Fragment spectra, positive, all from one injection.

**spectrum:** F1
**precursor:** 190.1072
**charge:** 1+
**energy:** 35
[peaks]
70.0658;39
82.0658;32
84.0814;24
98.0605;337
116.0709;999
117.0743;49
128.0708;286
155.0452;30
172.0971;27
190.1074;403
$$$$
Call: Composition C8H16NO4+; not identified further. Class: Carboxylic acids and derivatives. (p = 1.00). Retention time: 751 s.
Peak formulas, by exact mass: 98.0605 C5H8NO+; 116.0709 C5H10NO2+; 128.0708 C6H10NO2+; 190.1074 precursor

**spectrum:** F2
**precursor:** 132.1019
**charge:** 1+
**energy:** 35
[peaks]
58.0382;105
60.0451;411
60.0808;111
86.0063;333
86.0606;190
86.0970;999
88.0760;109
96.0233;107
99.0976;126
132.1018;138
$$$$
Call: C6H14NO2+; most likely C6H13NO2 as [M+H]+. No structure assigned. Class: Carboxylic acids and derivatives. (p = 0.97). Retention time: 751 s.
Peak formulas, by exact mass: 60.0451 C2H6NO+; 60.0808 C3H10N+; 86.0606 C4H8NO+; 86.0970 C5H12N+; 88.0760 C4H10NO+; 132.1018 precursor
Ranked candidates for C6H13NO2 [M+H]+: Leucine, CC(C)CC(N)C(=O)O 22%; 2-(propylamino)propanoic acid, CCCNC(C)C(=O)O 4%; Isoleucine, CCC(C)C(N)C(=O)O 4%; not listed 70%

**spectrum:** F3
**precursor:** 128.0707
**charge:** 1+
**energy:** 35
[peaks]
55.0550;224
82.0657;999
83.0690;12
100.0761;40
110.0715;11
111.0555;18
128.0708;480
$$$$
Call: Composition C6H10NO2+; not identified further. Possibly formed in the source. (p = 1.00). Retention time: 751 s.
Peak formulas, by exact mass: 55.0550 C4H7+; 82.0657 C5H8N+; 100.0761 C5H10NO+; 128.0708 precursor

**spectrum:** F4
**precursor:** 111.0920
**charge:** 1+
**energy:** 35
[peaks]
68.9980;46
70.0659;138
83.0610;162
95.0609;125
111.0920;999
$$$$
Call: Composition C6H11N2+; not identified further. (p = 0.99). Retention time: 752 s.
Peak formulas, by exact mass: 70.0659 C4H8N+; 83.0610 C4H7N2+; 95.0609 C5H7N2+; 111.0920 precursor

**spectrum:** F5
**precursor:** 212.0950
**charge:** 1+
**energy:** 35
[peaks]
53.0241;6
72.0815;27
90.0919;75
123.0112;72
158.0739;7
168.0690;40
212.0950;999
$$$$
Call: Composition C7H18NO4S+; not identified further. Class: Organic sulfonic acids and derivatives. (p = 1.00). Retention time: 753 s.
Peak formulas, by exact mass: 72.0815 C4H10N+; 90.0919 C4H12NO+; 123.0112 C3H7O3S+; 168.0690 C5H14NO3S+; 212.0950 precursor
Ranked candidates for C7H17NO4S [M+H]+: C[N+](C)(CCO)CCCS(=O)(=O)[O-] 30%; not listed 70%

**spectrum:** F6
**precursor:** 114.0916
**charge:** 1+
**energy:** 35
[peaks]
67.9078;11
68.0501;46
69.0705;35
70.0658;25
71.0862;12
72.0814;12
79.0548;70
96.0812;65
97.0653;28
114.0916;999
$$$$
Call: Composition C6H12NO+; not identified further. (p = 1.00). Retention time: 755 s.
Peak formulas, by exact mass: 68.0501 C4H6N+; 69.0705 C5H9+; 70.0658 C4H8N+; 71.0862 C5H11+; 72.0814 C4H10N+; 79.0548 C6H7+; 96.0812 C6H10N+; 97.0653 C6H9O+; 114.0916 precursor

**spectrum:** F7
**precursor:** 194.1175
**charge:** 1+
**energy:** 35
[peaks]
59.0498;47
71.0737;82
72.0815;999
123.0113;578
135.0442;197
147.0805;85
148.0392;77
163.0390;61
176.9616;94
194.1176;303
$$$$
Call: Composition C11H16NO2+; not identified further. (p = 1.00). Retention time: 755 s.
Peak formulas, by exact mass: 59.0498 C3H7O+; 72.0815 C4H10N+; 135.0442 C8H7O2+; 147.0805 C10H11O+; 194.1176 precursor

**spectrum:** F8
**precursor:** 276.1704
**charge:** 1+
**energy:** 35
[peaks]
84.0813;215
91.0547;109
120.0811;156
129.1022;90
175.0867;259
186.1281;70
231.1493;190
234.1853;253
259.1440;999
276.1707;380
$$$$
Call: Composition C15H22N3O2+; not identified further. Class: Carboxylic acids and derivatives. (p = 0.98). Retention time: 756 s.
Peak formulas, by exact mass: 84.0813 C5H10N+; 91.0547 C7H7+; 120.0811 C8H10N+; 129.1022 C6H13N2O+; 175.0867 C10H11N2O+; 186.1281 C13H16N+; 231.1493 C14H19N2O+; 259.1440 C15H19N2O2+; 276.1707 precursor

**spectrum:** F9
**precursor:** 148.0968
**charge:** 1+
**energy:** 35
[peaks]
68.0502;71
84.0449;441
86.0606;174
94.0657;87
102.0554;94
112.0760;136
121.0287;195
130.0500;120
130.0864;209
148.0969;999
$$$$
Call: Composition C6H14NO3+; not identified further. Class: Piperidines. (p = 1.00). Retention time: 756 s.
Peak formulas, by exact mass: 68.0502 C4H6N+; 84.0449 C4H6NO+; 86.0606 C4H8NO+; 94.0657 C6H8N+; 102.0554 C4H8NO2+; 112.0760 C6H10NO+; 130.0864 C6H12NO2+; 148.0969 precursor

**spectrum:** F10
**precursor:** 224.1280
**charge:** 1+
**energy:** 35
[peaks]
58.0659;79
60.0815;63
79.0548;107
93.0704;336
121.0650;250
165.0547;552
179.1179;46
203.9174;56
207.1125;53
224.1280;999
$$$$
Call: Composition C12H18NO3+; not identified further. (p = 1.00). Retention time: 756 s.
Peak formulas, by exact mass: 58.0659 C3H8N+; 60.0815 C3H10N+; 79.0548 C6H7+; 93.0704 C7H9+; 121.0650 C8H9O+; 165.0547 C9H9O3+; 224.1280 precursor
Ranked candidates for C12H18NO3 [M]+: tyrosine betaine, C[N+](C)(C)C(Cc1ccc(O)cc1)C(=O)O 10%; C[N+](C)(C)CC(OC(=O)O)c1ccccc1 (in silico) 5%; not listed 85%

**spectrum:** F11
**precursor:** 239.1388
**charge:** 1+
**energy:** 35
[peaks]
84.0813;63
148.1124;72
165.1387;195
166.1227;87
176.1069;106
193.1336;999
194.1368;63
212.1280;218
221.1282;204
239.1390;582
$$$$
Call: Composition C12H19N2O3+; not identified further. Class: Carboxylic acids and derivatives. (p = 0.98). Retention time: 757 s.
Peak formulas, by exact mass: 84.0813 C5H10N+; 148.1124 C10H14N+; 165.1387 C10H17N2+; 166.1227 C10H16NO+; 176.1069 C11H14NO+; 193.1336 C11H17N2O+; 212.1280 C11H18NO3+; 221.1282 C12H17N2O2+; 239.1390 precursor

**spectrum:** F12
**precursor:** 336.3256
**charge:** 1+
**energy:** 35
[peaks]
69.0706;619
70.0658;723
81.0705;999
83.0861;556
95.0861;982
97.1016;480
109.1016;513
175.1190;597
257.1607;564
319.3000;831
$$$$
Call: Composition C22H42NO+; not identified further. (p = 0.94). Retention time: 757 s.
Peak formulas, by exact mass: 69.0706 C5H9+; 70.0658 C4H8N+; 81.0705 C6H9+; 83.0861 C6H11+; 95.0861 C7H11+; 97.1016 C7H13+; 109.1016 C8H13+; 319.3000 C22H39O+

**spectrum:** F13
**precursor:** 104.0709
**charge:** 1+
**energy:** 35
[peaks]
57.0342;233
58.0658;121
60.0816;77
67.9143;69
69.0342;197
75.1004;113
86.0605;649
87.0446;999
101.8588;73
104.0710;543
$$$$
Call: C4H10NO2+; most likely C4H9NO2 as [M+H]+. No structure assigned. (p = 0.92). Retention time: 758 s.
Peak formulas, by exact mass: 57.0342 C3H5O+; 58.0658 C3H8N+; 60.0816 C3H10N+; 69.0342 C4H5O+; 86.0605 C4H8NO+; 87.0446 C4H7O2+; 104.0710 precursor
Ranked candidates for C4H9NO2 [M+H]+: gamma-Aminobutyric acid, NCCCC(=O)O 40%; not listed 60%

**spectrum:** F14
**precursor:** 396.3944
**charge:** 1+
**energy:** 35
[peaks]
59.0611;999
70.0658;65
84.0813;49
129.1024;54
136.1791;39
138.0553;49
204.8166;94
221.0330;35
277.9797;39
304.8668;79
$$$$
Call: Composition C24H50N3O+; not identified further. Another ion of the same compound would help confirm this. (p = 0.95). Retention time: 758 s.
Peak formulas, by exact mass: 59.0611 C2H7N2+; 70.0658 C4H8N+; 84.0813 C5H10N+; 129.1024 C6H13N2O+

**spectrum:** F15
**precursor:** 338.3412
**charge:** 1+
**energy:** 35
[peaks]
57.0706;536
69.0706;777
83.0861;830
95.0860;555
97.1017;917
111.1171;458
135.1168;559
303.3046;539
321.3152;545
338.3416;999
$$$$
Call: [M+H]+ of FA 22:1 amide, C22H43NO; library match, given at the level the spectrum supports. The chain is known only by its carbons and double bonds. Class: fatty acid amide. Retention time: 758 s.
Peak formulas, by exact mass: 57.0706 C4H9+; 69.0706 C5H9+; 83.0861 C6H11+; 95.0860 C7H11+; 97.1017 C7H13+; 111.1171 C8H15+; 135.1168 C10H15+; 303.3046 C22H39+; 321.3152 C22H41O+; 338.3416 precursor

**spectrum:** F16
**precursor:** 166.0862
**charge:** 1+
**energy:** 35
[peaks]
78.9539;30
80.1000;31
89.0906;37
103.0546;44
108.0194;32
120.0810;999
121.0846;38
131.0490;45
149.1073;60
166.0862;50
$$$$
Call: Phenylalanine, NC(Cc1ccccc1)C(=O)O; C9H11NO2, [M+H]+. No standard was run. Class: Carboxylic acids and derivatives. (p = 0.91). Retention time: 760 s.
Peak formulas, by exact mass: 103.0546 C8H7+; 120.0810 C8H10N+ phenylalanine immonium; 131.0490 C9H7O+; 166.0862 precursor
Ranked candidates for C9H11NO2 [M+H]+: Phenylalanine, NC(Cc1ccccc1)C(=O)O 91%; not listed 9%

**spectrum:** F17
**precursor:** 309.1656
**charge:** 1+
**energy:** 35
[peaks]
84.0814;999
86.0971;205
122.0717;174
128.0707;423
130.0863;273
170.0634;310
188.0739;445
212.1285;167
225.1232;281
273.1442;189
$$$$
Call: C12H25N2O7+; most likely C12H24N2O7 as [M+H]+. No structure assigned. (p = 0.95). Retention time: 760 s.
Peak formulas, by exact mass: 84.0814 C5H10N+; 86.0971 C5H12N+; 128.0707 C6H10NO2+; 130.0863 C6H12NO2+; 212.1285 C11H18NO3+; 225.1232 C11H17N2O3+; 273.1442 C12H21N2O5+
Ranked candidates for C12H24N2O7 [M+H]+: fructosyl-lysine, NC(CCCCNCC(=O)C(O)C(O)C(O)CO)C(=O)O 35%; NCCCCC(NCC(=O)C(O)C(O)C(O)CO)C(=O)O 6%; not listed 59%

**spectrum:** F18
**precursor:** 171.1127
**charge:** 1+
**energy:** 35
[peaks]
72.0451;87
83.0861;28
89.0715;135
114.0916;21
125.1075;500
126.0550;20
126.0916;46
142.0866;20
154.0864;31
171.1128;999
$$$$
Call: Composition C8H15N2O2+; not identified further. (p = 0.99). Retention time: 761 s.
Peak formulas, by exact mass: 72.0451 C3H6NO+; 83.0861 C6H11+; 89.0715 C3H9N2O+; 114.0916 C6H12NO+; 125.1075 C7H13N2+; 126.0916 C7H12NO+; 142.0866 C7H12NO2+; 154.0864 C8H12NO2+; 171.1128 precursor

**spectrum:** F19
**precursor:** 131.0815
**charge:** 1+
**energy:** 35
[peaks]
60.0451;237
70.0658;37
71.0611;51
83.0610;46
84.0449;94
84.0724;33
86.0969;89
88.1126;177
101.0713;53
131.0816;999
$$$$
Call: Composition C5H11N2O2+; not identified further. (p = 0.94). Retention time: 761 s.
Peak formulas, by exact mass: 60.0451 C2H6NO+; 70.0658 C4H8N+; 71.0611 C3H7N2+; 83.0610 C4H7N2+; 84.0449 C4H6NO+; 101.0713 C4H9N2O+; 131.0816 precursor

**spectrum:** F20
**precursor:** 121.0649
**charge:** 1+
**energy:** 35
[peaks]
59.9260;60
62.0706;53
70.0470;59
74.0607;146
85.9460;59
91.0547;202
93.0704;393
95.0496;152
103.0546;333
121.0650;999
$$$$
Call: Composition C8H9O+; not identified further. (p = 1.00). Retention time: 761 s.
Peak formulas, by exact mass: 91.0547 C7H7+; 93.0704 C7H9+; 95.0496 C6H7O+; 103.0546 C8H7+; 121.0650 precursor

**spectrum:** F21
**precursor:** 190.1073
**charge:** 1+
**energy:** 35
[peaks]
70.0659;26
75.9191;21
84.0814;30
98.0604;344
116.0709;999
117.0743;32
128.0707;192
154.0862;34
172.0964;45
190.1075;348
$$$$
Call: Composition C8H16NO4+; not identified further. Class: Carboxylic acids and derivatives. (p = 1.00). Retention time: 762 s.
Peak formulas, by exact mass: 98.0604 C5H8NO+; 116.0709 C5H10NO2+; 128.0707 C6H10NO2+; 172.0964 C8H14NO3+; 190.1075 precursor

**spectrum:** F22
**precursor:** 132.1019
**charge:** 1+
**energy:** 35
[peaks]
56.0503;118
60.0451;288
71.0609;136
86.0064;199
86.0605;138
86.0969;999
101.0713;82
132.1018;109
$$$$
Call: C6H14NO2+; most likely C6H13NO2 as [M+H]+. No structure assigned. Class: Carboxylic acids and derivatives. (p = 0.99). Retention time: 762 s.
Peak formulas, by exact mass: 56.0503 C3H6N+; 60.0451 C2H6NO+; 86.0605 C4H8NO+; 86.0969 C5H12N+; 132.1018 precursor
Ranked candidates for C6H13NO2 [M+H]+: Leucine, CC(C)CC(N)C(=O)O 23%; 2-(propylamino)propanoic acid, CCCNC(C)C(=O)O 4%; Isoleucine, CCC(C)C(N)C(=O)O 4%; not listed 69%

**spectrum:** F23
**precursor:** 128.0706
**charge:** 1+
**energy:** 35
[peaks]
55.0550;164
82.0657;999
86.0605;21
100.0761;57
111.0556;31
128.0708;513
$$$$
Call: Composition C6H10NO2+; not identified further. (p = 1.00). Retention time: 762 s.
Peak formulas, by exact mass: 55.0550 C4H7+; 82.0657 C5H8N+; 100.0761 C5H10NO+; 128.0708 precursor
Ranked candidates: O=C(O)C1=NCCCC1 as [M+H]+ 16%; Isoguvacine, O=C(O)C1=CCNCC1 as [M+H]+ 7%; O=C(O)C1CCC(O)CN1 as [M+H-H2O]+ 4%; 4-Methylene-proline, C=C1CNC(C(=O)O)C1 as [M+H]+ 4%; not listed 69%

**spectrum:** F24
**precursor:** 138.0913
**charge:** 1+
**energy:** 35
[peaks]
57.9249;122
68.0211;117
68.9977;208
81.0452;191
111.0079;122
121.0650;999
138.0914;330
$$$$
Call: Composition C8H12NO+; not identified further. (p = 0.99). Retention time: 762 s.
Peak formulas, by exact mass: 121.0650 C8H9O+; 138.0914 precursor

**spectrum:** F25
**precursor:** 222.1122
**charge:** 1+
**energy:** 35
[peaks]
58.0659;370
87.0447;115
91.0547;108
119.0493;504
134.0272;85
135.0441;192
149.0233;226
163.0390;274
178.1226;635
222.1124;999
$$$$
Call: Composition C12H16NO3+; not identified further. (p = 1.00). Retention time: 763 s.
Peak formulas, by exact mass: 58.0659 C3H8N+; 87.0447 C4H7O2+; 91.0547 C7H7+; 119.0493 C8H7O+; 135.0441 C8H7O2+; 149.0233 C8H5O3+; 163.0390 C9H7O3+; 178.1226 C11H16NO+; 222.1124 precursor
Ranked candidates for C12H16NO3 [M]+: C[N+](C)(C)CC(=O)c1ccc(C(=O)O)cc1 (in silico) 9%; C[N+](C)(C)C(C(=O)O)C(=O)c1ccccc1 (in silico) 7%; not listed 84%

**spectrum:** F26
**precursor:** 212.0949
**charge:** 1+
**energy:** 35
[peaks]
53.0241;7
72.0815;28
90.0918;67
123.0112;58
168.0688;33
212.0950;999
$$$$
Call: Composition C7H18NO4S+; not identified further. Class: Organic sulfonic acids and derivatives. (p = 1.00). Retention time: 764 s.
Peak formulas, by exact mass: 72.0815 C4H10N+; 90.0918 C4H12NO+; 123.0112 C3H7O3S+; 168.0688 C5H14NO3S+; 212.0950 precursor

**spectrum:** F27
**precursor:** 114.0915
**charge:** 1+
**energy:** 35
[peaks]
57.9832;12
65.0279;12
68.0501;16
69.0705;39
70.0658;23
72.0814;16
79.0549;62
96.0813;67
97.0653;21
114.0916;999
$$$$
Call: Composition C6H12NO+; not identified further. (p = 1.00). Retention time: 765 s.
Peak formulas, by exact mass: 68.0501 C4H6N+; 69.0705 C5H9+; 70.0658 C4H8N+; 72.0814 C4H10N+; 79.0549 C6H7+; 96.0813 C6H10N+; 97.0653 C6H9O+; 114.0916 precursor

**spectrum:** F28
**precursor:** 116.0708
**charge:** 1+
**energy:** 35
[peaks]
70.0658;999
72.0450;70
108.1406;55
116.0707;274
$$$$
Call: Composition C5H10NO2+; not identified further. Class: Carboxylic acids and derivatives. (p = 0.96). Retention time: 765 s.
Peak formulas, by exact mass: 70.0658 C4H8N+; 72.0450 C3H6NO+; 116.0707 precursor
Ranked candidates for C5H9NO2 [M+H]+: Proline, O=C(O)C1CCCN1 18%; Allylglycine, C=CCC(N)C(=O)O 3%; not listed 79%

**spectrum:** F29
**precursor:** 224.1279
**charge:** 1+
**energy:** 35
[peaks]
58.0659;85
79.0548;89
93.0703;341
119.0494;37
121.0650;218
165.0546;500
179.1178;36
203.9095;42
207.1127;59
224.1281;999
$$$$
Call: Composition C12H18NO3+; not identified further. (p = 1.00). Retention time: 767 s.
Peak formulas, by exact mass: 58.0659 C3H8N+; 79.0548 C6H7+; 93.0703 C7H9+; 119.0494 C8H7O+; 121.0650 C8H9O+; 165.0546 C9H9O3+; 224.1281 precursor
Ranked candidates for C12H18NO3 [M]+: tyrosine betaine, C[N+](C)(C)C(Cc1ccc(O)cc1)C(=O)O 10%; C[N+](C)(C)CC(OC(=O)O)c1ccccc1 (in silico) 5%; not listed 85%

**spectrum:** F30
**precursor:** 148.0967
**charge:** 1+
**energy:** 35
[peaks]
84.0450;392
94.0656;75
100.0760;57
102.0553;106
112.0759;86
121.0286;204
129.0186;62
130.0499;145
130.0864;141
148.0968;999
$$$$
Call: Composition C6H14NO3+; not identified further. (p = 1.00). Retention time: 767 s.
Peak formulas, by exact mass: 84.0450 C4H6NO+; 94.0656 C6H8N+; 100.0760 C5H10NO+; 102.0553 C4H8NO2+; 112.0759 C6H10NO+; 130.0864 C6H12NO2+; 148.0968 precursor

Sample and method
Sample origin: Bacteroides thetaiotaomicron
Acquired on: Thermo Q-Exactive HF
Study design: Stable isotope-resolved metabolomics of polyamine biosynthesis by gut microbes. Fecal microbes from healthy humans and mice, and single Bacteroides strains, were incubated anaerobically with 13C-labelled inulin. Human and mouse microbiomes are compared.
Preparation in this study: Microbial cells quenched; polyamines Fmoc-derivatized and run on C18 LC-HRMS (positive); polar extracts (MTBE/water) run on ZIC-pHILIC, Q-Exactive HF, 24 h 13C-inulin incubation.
Method: HILIC-HRMS
Time: 24 h
Treatment: 13C-labelled inulin tracer
Material: microbial cells
Strain: ATCC 29148
Project: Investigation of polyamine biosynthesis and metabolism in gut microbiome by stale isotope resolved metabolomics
